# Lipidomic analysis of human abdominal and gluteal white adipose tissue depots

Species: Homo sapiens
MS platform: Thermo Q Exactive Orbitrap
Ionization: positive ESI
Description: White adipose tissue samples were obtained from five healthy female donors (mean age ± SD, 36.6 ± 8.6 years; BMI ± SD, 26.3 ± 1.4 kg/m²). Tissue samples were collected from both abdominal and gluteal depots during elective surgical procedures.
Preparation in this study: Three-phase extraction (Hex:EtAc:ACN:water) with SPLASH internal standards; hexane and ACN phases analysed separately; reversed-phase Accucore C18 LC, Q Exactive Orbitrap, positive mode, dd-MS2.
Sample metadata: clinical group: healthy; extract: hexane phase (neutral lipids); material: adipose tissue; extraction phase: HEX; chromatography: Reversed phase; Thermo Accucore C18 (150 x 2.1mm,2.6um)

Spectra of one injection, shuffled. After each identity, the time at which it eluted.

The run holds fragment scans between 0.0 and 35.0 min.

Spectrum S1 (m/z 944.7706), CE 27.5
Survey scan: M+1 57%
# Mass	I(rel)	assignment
95.0861	999	C7H11+
876.7145	994	C56H94NO6+ (loss of C5H8)
91.0548	899	C7H7+
81.0706	866	C6H9+
313.2740	798
119.0859	716	C9H11+
105.0704	625	C8H9+
67.0551	610	C5H7+
131.0858	587	C10H11+
133.1015	582	C10H13+
203.1797	539	C15H23+
109.1017	528	C8H13+
93.0705	508	C7H9+
623.5043	465	C41H67O4+
121.1016	465
117.0703	430	C9H9+
79.0549	402	C6H7+
145.1014	386	C11H13+
71.0863	373	C5H11+
107.0860	355	C8H11+
147.1171	321	C11H15+
83.0862	314	C6H11+
85.1018	314	C6H13+
171.1171	291	C13H15+
69.0707	263	C5H9+
159.1171	247	C12H15+
599.5043	245
135.1171	243
143.0858	238	C11H11+
157.1015	238	C12H13+
123.1172	230
185.1328	229	C14H17+
97.1017	229	C7H13+
161.1327	223	C12H17+
129.0702	194	C10H9+
269.2268	194	C20H29+
Annotation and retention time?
The ion is C61H102NO6+. Observed at 18.59 min.

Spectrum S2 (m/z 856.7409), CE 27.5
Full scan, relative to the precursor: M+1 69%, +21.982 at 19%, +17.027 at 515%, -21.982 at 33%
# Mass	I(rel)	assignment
95.0862	999	C7H11+
81.0706	925	C6H9+
535.4734	724	C34H63O4+
67.0551	551	C5H7+
109.1017	527	C8H13+
121.1017	490
83.0863	470	C6H11+
69.0707	404	C5H9+
135.1172	404
123.1173	364
97.1018	345	C7H13+
71.0863	339	C5H11+
601.5203	337	C39H69O4+
203.1799	296	C15H23+
133.1016	294	C10H13+
119.0860	287	C9H11+
93.0705	282	C7H9+
91.0549	277	C7H7+
107.0861	271	C8H11+
85.1019	261	C6H13+
105.0704	228	C8H9+
149.1328	222
161.1328	217	C12H17+
79.0550	198	C6H7+
563.5046	194	C36H67O4+
147.1171	186	C11H15+
299.2586	185	C18H35O3+
111.1174	179	C8H15+
311.2585	167	C19H35O3+
137.1328	163	C10H17+
269.2269	162	C20H29+
131.0859	159	C10H11+
175.1486	153	C13H19+
597.4889	149	C39H65O4+
561.4891	131	C36H65O4+
163.1484	122	C12H19+
Which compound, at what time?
Ion formula probably C54H98NO6+. Observed at 18.67 min.

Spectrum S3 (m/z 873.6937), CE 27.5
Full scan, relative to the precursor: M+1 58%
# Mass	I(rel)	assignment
873.6955	999	precursor
619.4707	162	C39H64NaO4+
593.4552	158	C37H62NaO4+
595.4708	151	C37H64NaO4+
573.4888	115
571.4734	103
81.0702	100	C6H9+
597.4889	88
95.0861	87	C7H11+
67.0547	60	C5H7+
121.1016	59
135.1171	55
97.0771	52
109.1017	47	C8H13+
93.0705	44	C7H9+
83.0862	40	C6H11+
123.1172	40
69.0703	38	C5H9+
107.0861	29	C8H11+
97.1018	27	C7H13+
149.1328	23
237.2215	23	C16H29O+
79.0545	23	C6H7+
133.1015	21	C10H13+
137.1328	20	C10H17+
301.2143	19	C18H30NaO2+
163.1483	17	C12H19+
91.0549	17	C7H7+
263.2375	16	C18H31O+
119.0859	16	C9H11+
147.1171	16	C11H15+
105.0704	14	C8H9+
111.1173	13	C8H15+
569.4563	13	C35H62NaO4+
621.4863	12	C39H66NaO4+
161.1328	12	C12H17+
What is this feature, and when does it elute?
Ion formula probably C55H94NaO6+. Observed at 17.79 min.

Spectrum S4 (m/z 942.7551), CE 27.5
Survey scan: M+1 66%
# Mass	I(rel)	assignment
95.0862	999	C7H11+
81.0706	908	C6H9+
131.0859	865	C10H11+
874.6992	765
67.0551	733	C5H7+
91.0549	697	C7H7+
313.2742	662	C19H37O3+
93.0705	613	C7H9+
119.0860	609	C9H11+
117.0704	591	C9H9+
105.0704	562	C8H9+
109.1017	536	C8H13+
145.1015	516	C11H13+
121.1016	480
79.0550	450	C6H7+
83.0863	439	C6H11+
201.1643	437	C15H21+
623.5046	435	C41H67O4+
159.1172	431	C12H15+
133.1016	415	C10H13+
107.0861	407	C8H11+
71.0864	398	C5H11+
85.1019	366	C6H13+
135.1172	335
173.1329	278	C13H17+
597.4892	260	C39H65O4+
147.1172	258	C11H15+
69.0707	256	C5H9+
157.1015	251	C12H13+
123.1173	244
171.1172	243	C13H15+
129.0703	243	C10H9+
143.0859	240	C11H11+
97.1018	234	C7H13+
161.1328	232	C12H17+
185.1329	231	C14H17+
Identity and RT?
C61H100NO6+; most likely C61H96O6 as [M+NH4]+. No structure assigned. Likely class: Glycerolipids. Observed at 17.91 min.

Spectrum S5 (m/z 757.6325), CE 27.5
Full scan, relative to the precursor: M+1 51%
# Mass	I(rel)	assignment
757.6331	999	precursor
95.0862	97	C7H11+
515.4085	81	C31H56NaO4+
493.4262	74
71.0863	71	C5H11+
535.4736	69
453.3944	65	C26H54NaO4+
557.4552	64	C34H62NaO4+
109.1017	62	C8H13+
81.0706	60	C6H9+
57.0708	57	C4H9+
479.4107	56
507.4418	56
83.0862	49	C6H11+
529.4236	49	C32H58NaO4+
85.1019	47	C6H13+
501.3928	46	C30H54NaO4+
481.4263	46
475.3768	44	C28H52NaO4+
69.0707	43	C5H9+
563.5050	42
503.4083	40	C30H56NaO4+
97.1018	38	C7H13+
585.4855	33
123.1173	30
121.1015	27
111.1173	26	C8H15+
571.4709	24	C35H64NaO4+ (loss of C11H22O2)
67.0551	22	C5H7+
135.1172	22
467.4102	20
489.3925	20	C29H54NaO4+
543.4398	20	C33H60NaO4+
549.4885	18	C33H66NaO4+
96.9625	17
509.4588	15	C32H61O4+
Which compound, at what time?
Ion formula probably C46H86NaO6+. Observed at 17.89 min.

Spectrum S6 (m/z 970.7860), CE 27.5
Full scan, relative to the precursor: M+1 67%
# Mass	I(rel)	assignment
902.7303	999	C58H96NO6+ (loss of C5H8)
95.0862	739	C7H11+
81.0706	701	C6H9+
91.0549	671	C7H7+
131.0859	562	C10H11+
625.5204	463	C41H69O4+
119.0860	458	C9H11+
105.0704	455	C8H9+
93.0705	447	C7H9+
133.1015	385	C10H13+
109.1017	376	C8H13+
145.1015	375	C11H13+
117.0704	374	C9H9+
121.1016	367
79.0550	353	C6H7+
107.0861	294	C8H11+
83.0863	280	C6H11+
159.1172	278	C12H15+
135.1172	244
622.4899	237
71.0864	235	C5H11+
201.1642	207	C15H21+
171.1172	205	C13H15+
147.1171	197	C11H15+
69.0707	196	C5H9+
85.1019	196	C6H13+
173.1329	195	C13H17+
129.0703	185	C10H9+
623.5048	182	C41H67O4+
143.0859	182	C11H11+
161.1328	176	C12H17+
157.1016	173	C12H13+
97.1018	168	C7H13+
123.1173	161
185.1329	145	C14H17+
199.1486	137	C15H19+
Which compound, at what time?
The ion is C63H104NO6+. Likely class: Glycerolipids. Observed at 18.64 min.

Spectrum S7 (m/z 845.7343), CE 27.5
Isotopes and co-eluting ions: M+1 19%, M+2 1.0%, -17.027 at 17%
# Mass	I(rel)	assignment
95.0862	999	C7H11+
81.0706	963	C6H9+
67.0550	579	C5H7+
109.1017	539	C8H13+
121.1016	514
549.4800	505
548.4724	445
83.0862	393	C6H11+
135.1172	383
547.4651	352
69.0707	346	C5H9+
550.4828	345
123.1173	327
96.0895	323
71.0863	318	C5H11+
93.0705	314	C7H9+
82.0740	288
107.0861	280	C8H11+
97.1018	273	C7H13+
110.1050	241
122.1049	241
600.4993	235
546.4600	226
149.1328	225
136.1205	210
85.1018	202	C6H13+
599.4953	193	C38H65NO4+•
79.0549	181	C6H7+
68.0584	163
573.4800	160
133.1015	157	C10H13+
574.4838	155
119.0860	146	C9H11+
261.2220	145	C18H29O+
495.4417	144	C31H59O4+
137.1328	144	C10H17+
What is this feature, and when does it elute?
The ion is C52H97N2O6+. This ion alone may not settle the call. Observed at 17.75 min.

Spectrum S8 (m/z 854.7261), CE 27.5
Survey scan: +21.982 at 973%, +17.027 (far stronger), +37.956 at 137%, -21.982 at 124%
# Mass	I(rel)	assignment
81.0706	999	C6H9+
95.0862	954	C7H11+
67.0551	592	C5H7+
121.1016	561
83.0863	526	C6H11+
109.1017	517	C8H13+
600.5082	481
69.0707	472	C5H9+
135.1172	441
97.1018	421	C7H13+
854.7326	378	precursor
123.1172	349
93.0705	275	C7H9+
149.1328	268
107.0861	262	C8H11+
544.4819	227
311.2584	201
526.4709	196
599.5045	196	C39H67O4+
261.2218	195	C18H29O+
137.1328	191	C10H17+
71.0863	176	C5H11+
111.1174	162	C8H15+
119.0860	159	C9H11+
163.1484	156	C12H19+
147.1171	156	C11H15+
79.0550	145	C6H7+
161.1328	144	C12H17+
133.1015	134	C10H13+
145.1015	127	C11H13+
96.0895	126
175.1485	123	C13H19+
85.1019	116	C6H13+
105.0704	114	C8H9+
131.0858	114	C10H11+
262.2252	108
Which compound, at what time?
C54H96NO6+; most likely C54H92O6 as [M+NH4]+. No structure assigned. Likely class: Glycerolipids. Observed at 18.51 min.

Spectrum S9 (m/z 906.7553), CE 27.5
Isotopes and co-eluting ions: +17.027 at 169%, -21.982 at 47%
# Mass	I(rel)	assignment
95.0862	999	C7H11+
81.0706	911	C6H9+
561.4893	862	C36H65O4+
109.1018	605	C8H13+
67.0551	590	C5H7+
83.0863	429	C6H11+
71.0864	360	C5H11+
69.0707	357	C5H9+
121.1017	353
123.1173	329
97.1019	318	C7H13+
91.0549	291	C7H7+
93.0706	290	C7H9+
135.1172	281
107.0861	279	C8H11+
577.5208	278	C37H69O4+
633.5466	260	C40H73O5+
85.1019	258	C6H13+
119.0861	239	C9H11+
133.1016	234	C10H13+
131.0860	220	C10H11+
609.4893	215	C40H65O4+
79.0550	213	C6H7+
105.0705	206	C8H9+
607.5302	193
647.5050	193	C43H67O4+
147.1172	182	C11H15+
145.1015	180	C11H13+
117.0704	173	C9H9+
161.1329	163	C12H17+
111.1174	156	C8H15+
149.1329	150
299.2589	147	C18H35O3+
137.1329	146	C10H17+
159.1172	137	C12H15+
263.2377	135	C18H31O+
Which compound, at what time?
Level 3: TG 55:8 | C58H96O6 | [M+NH4]+. Observed at 18.38 min.

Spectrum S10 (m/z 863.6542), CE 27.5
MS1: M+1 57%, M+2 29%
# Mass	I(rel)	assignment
604.5394	999	C41H73K+•
95.0862	421	C7H11+
603.5359	366	C39H71O4+
81.0706	306	C6H9+
83.0863	298	C6H11+
109.1017	267	C8H13+
69.0707	217	C5H9+
121.1016	208
97.1018	204	C7H13+
67.0551	194	C5H7+
265.2531	185	C18H33O+
135.1172	165
96.9642	116
123.1173	113
576.5087	110
111.1174	97	C8H15+
149.1329	96
266.2565	87
71.0864	85	C5H11+
85.1019	71	C6H13+
575.5042	70
96.0895	66
93.0705	64	C7H9+
247.2426	59	C18H31+
107.0860	58	C8H11+
136.1203	54
122.1049	52
165.1642	51	C12H21+
110.1050	50
137.1328	49	C10H17+
163.1485	47	C12H19+
151.1484	44	C11H19+
82.0740	43
563.4998	41	C38H68K+
549.4880	41
578.5227	33
Identity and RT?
Ion formula probably C53H92KO6+. Observed at 18.21 min.

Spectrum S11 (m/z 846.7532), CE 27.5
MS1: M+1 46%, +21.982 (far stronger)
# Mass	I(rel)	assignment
95.0861	999	C7H11+
81.0706	838	C6H9+
109.1017	566	C8H13+
67.0550	510	C5H7+
549.4831	487
83.0862	480	C6H11+
69.0707	422	C5H9+
97.1018	415	C7H13+
71.0863	348	C5H11+
121.1016	346
135.1171	333
548.4767	325
547.4725	313
123.1172	304
575.5020	265
85.1019	239	C6H13+
110.1051	221
107.0861	210	C8H11+
93.0705	207	C7H9+
111.1173	199	C8H15+
96.0895	198
263.2009	192	C17H27O2+
82.0739	183
523.4644	169
137.1327	160	C10H17+
601.5134	158
119.0859	153	C9H11+
96.9638	151
91.0549	140	C7H7+
576.5079	138
122.1050	135
165.1278	134	C11H17O+
149.1328	134
79.0550	129	C6H7+
136.1204	129
133.1013	129	C10H13+
Which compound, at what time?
C53H100NO6+; most likely C53H96O6 as [M+NH4]+. No structure assigned. Observed at 18.17 min.

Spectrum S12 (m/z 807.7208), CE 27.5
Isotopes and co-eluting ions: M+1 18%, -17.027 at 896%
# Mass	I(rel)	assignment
95.0862	999	C7H11+
81.0706	683	C6H9+
109.1017	554	C8H13+
83.0863	535	C6H11+
67.0551	526	C5H7+
509.4493	518
57.0708	492	C4H9+
121.1016	456
69.0707	400	C5H9+
71.0864	378	C5H11+
508.4446	326
110.1050	320
510.4521	311
97.1018	303	C7H13+
123.1173	289
96.0895	282
135.1171	282
548.4687	263	C34H62NO4+
82.0740	253
547.4643	238
85.1019	232	C6H13+
84.0896	192
111.1174	187	C8H15+
563.4954	184	C35H65NO4+•
122.1049	176
107.0862	167	C8H11+
564.4976	157
93.0706	153	C7H9+
137.1329	148	C10H17+
124.1204	143
507.4364	137
149.1327	132
136.1205	117
98.1051	117
521.4489	105
96.9646	100
Which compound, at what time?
The ion is C49H95N2O6+. This ion alone may not settle the call. Observed at 18.04 min.

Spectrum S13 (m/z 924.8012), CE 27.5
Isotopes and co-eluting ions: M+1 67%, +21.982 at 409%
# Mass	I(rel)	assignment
95.0862	999	C7H11+
81.0706	937	C6H9+
67.0551	809	C5H7+
109.1017	644	C8H13+
69.0707	501	C5H9+
121.1016	467
83.0863	434	C6H11+
97.1018	418	C7H13+
135.1172	414
642.5159	342
107.0861	329	C8H11+
123.1173	307
93.0706	306	C7H9+
96.0896	294
578.5180	282	C36H68NO4+
82.0740	244
319.2249	239
91.0549	232	C7H7+
122.1049	228
149.1328	211
577.5115	208
133.1016	206	C10H13+
96.9633	200
79.0551	199	C6H7+
110.1050	197
68.0585	192
71.0864	189	C5H11+
119.0861	184	C9H11+
111.1174	178	C8H15+
641.5131	170
321.2407	167
626.5241	166
136.1203	156
84.0896	156
105.0704	153	C8H9+
627.5270	151	C40H69NO4+•
What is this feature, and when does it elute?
The ion is C59H106NO6+. Observed at 18.65 min.

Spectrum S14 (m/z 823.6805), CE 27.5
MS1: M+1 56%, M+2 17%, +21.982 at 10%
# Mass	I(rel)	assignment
823.6802	999	precursor
543.4395	142	C33H60NaO4+
521.4577	140
95.0862	123	C7H11+
81.0706	92	C6H9+
541.4240	75	C33H58NaO4+
567.4399	69	C35H60NaO4+
109.1017	69	C8H13+
569.4553	67	C35H62NaO4+
519.4421	62
83.0863	60	C6H11+
67.0551	60	C5H7+
547.4734	56
545.4578	55
69.0707	52	C5H9+
595.4708	52	C37H64NaO4+
623.5021	52	C39H68NaO4+
597.4866	48	C37H66NaO4+
121.1016	47
575.5044	47
71.0864	43	C5H11+
573.4889	40
601.5203	40
97.1018	39	C7H13+
135.1171	38
123.1172	37
85.1019	30	C6H13+
111.1173	26	C8H15+
137.1329	20	C10H17+
149.1329	19
107.0861	18	C8H11+
263.2374	18	C18H31O+
93.0705	17	C7H9+
183.1747	14	C12H23O+
303.2302	14	C18H32NaO2+
209.1905	14	C14H25O+
What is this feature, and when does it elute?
C51H92NaO6+; most likely C51H92O6 as [M+Na]+. No structure assigned. Likely class: Glycerolipids. Observed at 18.53 min.

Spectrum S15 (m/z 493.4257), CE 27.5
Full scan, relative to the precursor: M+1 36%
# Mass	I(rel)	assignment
95.0862	999	C7H11+
81.0707	725	C6H9+
57.0708	716	C4H9+
71.0864	651	C5H11+
109.1017	589	C8H13+
83.0863	541	C6H11+
85.1019	457	C6H13+
493.4262	444	precursor
69.0708	440	C5H9+
67.0551	425	C5H7+
97.1018	362	C7H13+
121.1016	355
135.1172	287
123.1173	231
111.1173	158	C8H15+
55.0551	135	C4H7+
137.1328	126	C10H17+
93.0705	120	C7H9+
149.1328	114
107.0861	112	C8H11+
155.1434	106	C10H19O+
183.1747	101	C12H23O+
237.2218	85	C16H29O+
79.0550	55	C6H7+
173.1540	47	C10H21O2+
111.0809	47	C7H11O+
219.2112	47	C16H27+
209.1903	45	C14H25O+
201.1853	44	C12H25O2+
99.0811	40
85.0655	40
163.1483	38
97.0654	36
165.1642	34
153.1277	31
191.1797	31
Which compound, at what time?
Ion formula probably C31H57O4+. Observed at 18.34 min.

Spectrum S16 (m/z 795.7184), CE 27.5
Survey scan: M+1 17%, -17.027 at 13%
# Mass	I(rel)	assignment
95.0862	999	C7H11+
81.0706	770	C6H9+
495.4328	731
523.4642	730
83.0863	725	C6H11+
109.1017	695	C8H13+
69.0707	573	C5H9+
524.4673	571
57.0708	553	C4H9+
97.1018	540	C7H13+
121.1016	514
71.0864	505	C5H11+
522.4591	503
550.4859	482	C34H64NO4+
496.4354	453
67.0551	445	C5H7+
135.1172	427
549.4806	420
551.4957	419
494.4299	404
96.0895	403
552.4987	371
85.1019	338	C6H13+
123.1173	336
110.1051	328
136.1205	284
521.4504	278
111.1173	273	C8H15+
82.0740	262
122.1049	260
84.0896	220
98.1051	220
238.2251	189
124.1206	182
578.5147	179
149.1329	171
What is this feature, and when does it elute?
The ion is C48H95N2O6+. This ion alone may not settle the call. Observed at 18.40 min.

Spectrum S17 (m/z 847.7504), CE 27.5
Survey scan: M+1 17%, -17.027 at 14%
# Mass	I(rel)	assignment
95.0861	999	C7H11+
81.0706	893	C6H9+
67.0551	585	C5H7+
109.1017	543	C8H13+
121.1016	488
551.4955	482
83.0862	477	C6H11+
69.0707	442	C5H9+
71.0863	420	C5H11+
135.1171	401
550.4900	370
96.0895	370
97.1018	356	C7H13+
552.4987	328
82.0740	312
574.4858	297	C36H64NO4+
123.1172	295
93.0705	288	C7H9+
573.4800	284
85.1019	254	C6H13+
107.0860	251	C8H11+
122.1049	243
575.4956	237
549.4816	227
110.1050	223
576.4989	210
262.2251	210
136.1205	203
149.1327	198
79.0550	193	C6H7+
548.4725	189
124.1205	170
137.1327	167	C10H17+
84.0896	163
261.2218	158	C18H29O+
111.1173	157	C8H15+
What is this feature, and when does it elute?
The ion is C52H99N2O6+. This ion alone may not settle the call. Observed at 18.84 min.

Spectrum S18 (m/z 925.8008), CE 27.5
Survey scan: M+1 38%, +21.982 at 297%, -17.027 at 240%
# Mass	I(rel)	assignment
643.4714	999	C38H63N2O6+
597.4868	735	C34H65N2O6+
671.5025	718	C40H67N2O6+
81.0707	646	C6H9+
575.5046	583	C37H67O4+
95.0862	577	C7H11+
351.2303	441	C19H31N2O4+
67.0551	392	C5H7+
621.4886	381	C36H65N2O6+
121.1017	362
83.0863	320	C6H11+
109.1017	315	C8H13+
135.1172	306
69.0707	305	C5H9+
649.5206	272
97.1018	244	C7H13+
93.0705	243	C7H9+
102.8589	214
123.1173	201
91.0549	185	C7H7+
107.0861	179	C8H11+
79.0551	175	C6H7+
645.4868	158	C38H65N2O6+
647.5031	150	C38H67N2O6+
149.1328	143
111.1174	141	C8H15+
119.0860	130	C9H11+
237.2218	121	C16H29O+
133.1016	120	C10H13+
117.0704	114	C9H9+
131.0860	114	C10H11+
623.5032	112	C36H67N2O6+
601.5192	111	C34H69N2O6+
137.1328	108	C10H17+
669.4875	108
105.0705	108	C8H9+
What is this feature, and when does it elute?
The ion is C58H105N2O6+. This ion alone may not settle the call. Observed at 18.68 min.
